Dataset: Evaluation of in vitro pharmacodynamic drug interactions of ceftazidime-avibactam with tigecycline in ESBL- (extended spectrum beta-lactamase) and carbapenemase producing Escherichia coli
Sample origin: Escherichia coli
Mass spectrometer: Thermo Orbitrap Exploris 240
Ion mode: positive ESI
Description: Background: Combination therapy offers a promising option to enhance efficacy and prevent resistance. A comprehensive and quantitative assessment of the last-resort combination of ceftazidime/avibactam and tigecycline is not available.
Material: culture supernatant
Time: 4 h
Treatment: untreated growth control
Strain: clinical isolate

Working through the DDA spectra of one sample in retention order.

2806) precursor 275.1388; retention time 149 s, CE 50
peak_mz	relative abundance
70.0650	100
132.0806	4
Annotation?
C15H19N2O3+; most likely C15H18N2O3 as [M+H]+. No structure assigned. (p = 0.97).
Candidates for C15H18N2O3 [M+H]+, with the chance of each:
O=C(O)C1Cc2ccccc2CN1C(=O)C1CCCN1: 32%
O=C(NC1(C(=O)O)Cc2ccccc2C1)C1CCCN1 (in silico): 5%
O=C(O)C1c2ccccc2CCN1C(=O)C1CCCN1: 4%
other: 59%

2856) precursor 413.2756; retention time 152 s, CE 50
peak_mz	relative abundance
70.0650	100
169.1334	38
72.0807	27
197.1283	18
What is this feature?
C20H37N4O5+; most likely C20H36N4O5 as [M+H]+. No structure assigned. (p = 1.00).
Candidates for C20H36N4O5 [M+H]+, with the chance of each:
CC(C)C(NC(=O)C(NC(=O)C(NC(=O)C1CCCN1)C(C)C)C(C)C)C(=O)O (in silico): 20%
other: 80%

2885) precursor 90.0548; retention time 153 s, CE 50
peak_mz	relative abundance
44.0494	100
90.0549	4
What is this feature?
The ion is C3H8NO2+. (p = 1.00).
Candidates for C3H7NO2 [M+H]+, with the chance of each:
Alanine, CC(N)C(=O)O: 7%
Sarcosine, CNCC(=O)O: 5%
beta-Alanine, NCCC(=O)O: 4%
other: 84%

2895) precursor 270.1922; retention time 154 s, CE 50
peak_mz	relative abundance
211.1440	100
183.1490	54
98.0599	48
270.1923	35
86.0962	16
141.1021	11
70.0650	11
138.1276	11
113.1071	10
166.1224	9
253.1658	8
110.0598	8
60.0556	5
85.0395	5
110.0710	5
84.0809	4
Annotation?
Fragment formulas: 211.1440 C11H19N2O2+, 183.1490 C10H19N2O+, 98.0599 C5H8NO+, 86.0962 C5H12N+. C12H24N5O2+; most likely C12H23N5O2 as [M+H]+. No structure assigned. (p = 1.00).
Candidates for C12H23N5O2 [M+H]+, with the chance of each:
cyclo(L-Leu-Arg), CC(C)CC1NC(=O)C(CCCNC(=N)N)NC1=O: 44%
CCC(C)C1NC(=O)C(CCCNC(=N)N)NC1=O (in silico): 7%
other: 49%

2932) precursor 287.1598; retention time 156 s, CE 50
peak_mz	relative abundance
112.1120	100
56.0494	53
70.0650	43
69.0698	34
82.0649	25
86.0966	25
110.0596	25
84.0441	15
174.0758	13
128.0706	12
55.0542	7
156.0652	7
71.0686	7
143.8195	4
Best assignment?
The ion is C13H23N2O5+. (p = 0.92)

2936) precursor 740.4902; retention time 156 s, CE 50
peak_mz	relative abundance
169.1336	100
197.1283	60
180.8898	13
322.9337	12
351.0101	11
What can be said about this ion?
Not annotated.

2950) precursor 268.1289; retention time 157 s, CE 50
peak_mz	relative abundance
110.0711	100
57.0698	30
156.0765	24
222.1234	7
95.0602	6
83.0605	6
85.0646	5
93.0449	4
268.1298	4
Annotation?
C12H18N3O4+; most likely C12H17N3O4 as [M+H]+. No structure assigned. (p = 0.95)

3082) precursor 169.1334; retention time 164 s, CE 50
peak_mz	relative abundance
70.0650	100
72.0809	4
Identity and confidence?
The ion is C9H17N2O+. May be an in-source fragment. (p = 1.00)

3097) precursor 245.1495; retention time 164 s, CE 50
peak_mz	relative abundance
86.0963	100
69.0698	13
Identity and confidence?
Fragment formulas: 86.0963 C5H12N+, 69.0698 C5H9+. C11H21N2O4+; most likely C11H20N2O4 as [M+H]+. No structure assigned. Likely class: Carboxylic acids and derivatives. (p = 0.97)

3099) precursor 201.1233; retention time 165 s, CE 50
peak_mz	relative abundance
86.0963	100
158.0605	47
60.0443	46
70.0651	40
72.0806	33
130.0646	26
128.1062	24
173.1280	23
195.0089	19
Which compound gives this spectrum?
The ion is C9H17N2O3+. (p = 1.00)

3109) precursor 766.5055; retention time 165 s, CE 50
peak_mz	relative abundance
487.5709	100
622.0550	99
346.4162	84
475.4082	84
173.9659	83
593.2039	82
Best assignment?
No confident match or formula.

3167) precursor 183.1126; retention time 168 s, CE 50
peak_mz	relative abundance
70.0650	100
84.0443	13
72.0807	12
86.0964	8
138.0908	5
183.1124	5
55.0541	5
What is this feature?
Peaks explained: 84.0443 C4H6NO+, 70.0650 C4H8N+. The ion is C9H15N2O2+. (p = 0.97)

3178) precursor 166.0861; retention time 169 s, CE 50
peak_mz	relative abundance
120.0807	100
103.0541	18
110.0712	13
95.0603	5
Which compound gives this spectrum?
The ion is C9H12NO2+. May be an in-source fragment. (p = 1.00)

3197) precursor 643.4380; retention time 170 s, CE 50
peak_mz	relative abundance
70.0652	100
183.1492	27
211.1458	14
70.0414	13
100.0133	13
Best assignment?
No confident match or formula.

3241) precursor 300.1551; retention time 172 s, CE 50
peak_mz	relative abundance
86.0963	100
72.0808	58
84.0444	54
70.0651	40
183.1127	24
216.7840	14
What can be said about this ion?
Peaks explained: 183.1127 C9H15N2O2+, 86.0963 C5H12N+, 84.0444 C4H6NO+, 72.0808 C4H10N+, 70.0651 C4H8N+. C13H22N3O5+; most likely C13H21N3O5 as [M+H]+. No structure assigned. (p = 0.74).
Candidates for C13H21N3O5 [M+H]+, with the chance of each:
CC(NC(=O)C(NC(=O)C1CCC(=O)N1)C(C)C)C(=O)O (in silico): 16%
CC(NC(=O)C1CCC(=O)N1)C(=O)NC(C(=O)O)C(C)C (in silico): 3%
other: 81%

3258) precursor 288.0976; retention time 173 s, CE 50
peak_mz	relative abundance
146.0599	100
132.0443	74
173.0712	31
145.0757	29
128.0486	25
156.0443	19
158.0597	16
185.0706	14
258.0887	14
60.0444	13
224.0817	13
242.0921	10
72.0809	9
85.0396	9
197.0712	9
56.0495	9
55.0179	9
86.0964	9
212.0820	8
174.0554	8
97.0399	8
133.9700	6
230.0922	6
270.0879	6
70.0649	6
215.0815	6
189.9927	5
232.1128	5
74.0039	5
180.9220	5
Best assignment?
Peaks explained: 146.0599 C9H8NO+, 132.0443 C8H6NO+. C14H14N3O4+; most likely C14H13N3O4 as [M+H]+. No structure assigned. (p = 0.78)

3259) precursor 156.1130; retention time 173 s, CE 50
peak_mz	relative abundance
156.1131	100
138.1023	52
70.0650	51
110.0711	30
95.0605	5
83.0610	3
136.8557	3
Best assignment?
C7H14N3O+; most likely C7H13N3O as [M+H]+. No structure assigned. (p = 0.97)

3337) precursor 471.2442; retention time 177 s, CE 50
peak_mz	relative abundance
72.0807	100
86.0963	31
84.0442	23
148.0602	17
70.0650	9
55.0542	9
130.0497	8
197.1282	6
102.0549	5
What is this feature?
Main product ions: 148.0602 C5H10NO4+, 86.0963 C5H12N+, 84.0442 C4H6NO+, 72.0807 C4H10N+. The ion is C21H35N4O8+. (p = 0.90)
